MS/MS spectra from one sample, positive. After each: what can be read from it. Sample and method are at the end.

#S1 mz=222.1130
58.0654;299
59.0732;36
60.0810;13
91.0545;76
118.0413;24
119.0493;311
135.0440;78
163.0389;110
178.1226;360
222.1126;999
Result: The ion is C12H16NO3+. Observed at 0.6 min.
Peak assignments: m/z 222.1126 C12H16NO3+ (precursor); m/z 178.1226 C11H16NO+; m/z 163.0389 C9H7O3+; m/z 135.0440 C8H7O2+; m/z 119.0493 C8H7O+; m/z 91.0545 C7H7+; m/z 58.0654 C3H8N+
Possible structures for C12H16NO3 [M]+ (probability): 0.09 C[N+](C)(C)CC(=O)c1ccc(C(=O)O)cc1 (in silico); 0.07 C[N+](C)(C)C(C(=O)O)C(=O)c1ccccc1 (in silico); 0.84 something else

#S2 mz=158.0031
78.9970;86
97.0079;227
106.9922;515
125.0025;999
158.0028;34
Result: Unknown. Observed at 0.7 min.

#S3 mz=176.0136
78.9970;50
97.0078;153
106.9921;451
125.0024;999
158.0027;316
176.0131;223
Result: Not annotated. Observed at 0.7 min.

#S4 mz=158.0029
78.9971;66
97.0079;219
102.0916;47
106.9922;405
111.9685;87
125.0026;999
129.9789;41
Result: Unknown. Observed at 0.8 min.

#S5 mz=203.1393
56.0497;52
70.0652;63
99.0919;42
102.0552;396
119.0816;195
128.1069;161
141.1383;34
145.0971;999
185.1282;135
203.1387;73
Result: The ion is C9H19N2O3+. Likely class: Carboxylic acids and derivatives. Observed at 0.9 min.
Peak assignments: m/z 203.1387 C9H19N2O3+ (precursor); m/z 185.1282 C9H17N2O2+; m/z 145.0971 C6H13N2O2+; m/z 128.1069 C7H14NO+; m/z 119.0816 C4H11N2O2+; m/z 102.0552 C4H8NO2+; m/z 99.0919 C5H11N2+; m/z 70.0652 C4H8N+; m/z 56.0497 C3H6N+

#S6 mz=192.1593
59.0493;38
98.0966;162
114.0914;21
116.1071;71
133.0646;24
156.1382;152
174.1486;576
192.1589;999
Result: Level 2: Triisopropanolamine | C9H21NO3 | [M+H]+ | CC(O)CN(CC(C)O)CC(C)O. Observed at 1.1 min.
Peak assignments: m/z 192.1589 C9H22NO3+ (precursor); m/z 174.1486 C9H20NO2+; m/z 156.1382 C9H18NO+; m/z 116.1071 C6H14NO+; m/z 114.0914 C6H12NO+; m/z 98.0966 C6H12N+; m/z 59.0493 C3H7O+

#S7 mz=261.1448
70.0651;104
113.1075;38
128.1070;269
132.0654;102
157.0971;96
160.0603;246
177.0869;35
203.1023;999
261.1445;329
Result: C11H21N2O5+; most likely C11H20N2O5 as [M+H]+. No structure assigned. Likely class: Carboxylic acids and derivatives. Observed at 1.1 min.
Peak assignments: m/z 261.1445 C11H21N2O5+ (precursor); m/z 203.1023 C8H15N2O4+; m/z 160.0603 C6H10NO4+; m/z 157.0971 C7H13N2O2+; m/z 132.0654 C5H10NO3+; m/z 128.1070 C7H14NO+; m/z 70.0651 C4H8N+
Possible structures for C11H20N2O5 [M+H]+ (probability): 0.14 CC(=O)CC(C)NCCN(CC(=O)O)CC(=O)O (in silico); 0.86 something else

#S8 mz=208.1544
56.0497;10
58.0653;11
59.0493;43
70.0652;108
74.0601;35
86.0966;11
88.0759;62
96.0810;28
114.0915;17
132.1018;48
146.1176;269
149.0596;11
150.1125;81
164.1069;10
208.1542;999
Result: The ion is C9H22NO4+. Observed at 1.1 min.
Peak assignments: m/z 208.1542 C9H22NO4+ (precursor); m/z 150.1125 C6H16NO3+; m/z 146.1176 C7H16NO2+; m/z 132.1018 C6H14NO2+; m/z 114.0915 C6H12NO+; m/z 96.0810 C6H10N+; m/z 88.0759 C4H10NO+; m/z 86.0966 C5H12N+; m/z 74.0601 C3H8NO+; m/z 70.0652 C4H8N+; m/z 59.0493 C3H7O+
Possible structures for C9H22NO4 [M]+ (probability): 0.19 tris(2-hydroxyethyl)-(2-hydroxypropyl)azanium, CC(O)C[N+](CCO)(CCO)CCO; 0.81 something else

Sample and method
Species named by the depositors: Cyanobacteria
MS platform: Q Exactive
Study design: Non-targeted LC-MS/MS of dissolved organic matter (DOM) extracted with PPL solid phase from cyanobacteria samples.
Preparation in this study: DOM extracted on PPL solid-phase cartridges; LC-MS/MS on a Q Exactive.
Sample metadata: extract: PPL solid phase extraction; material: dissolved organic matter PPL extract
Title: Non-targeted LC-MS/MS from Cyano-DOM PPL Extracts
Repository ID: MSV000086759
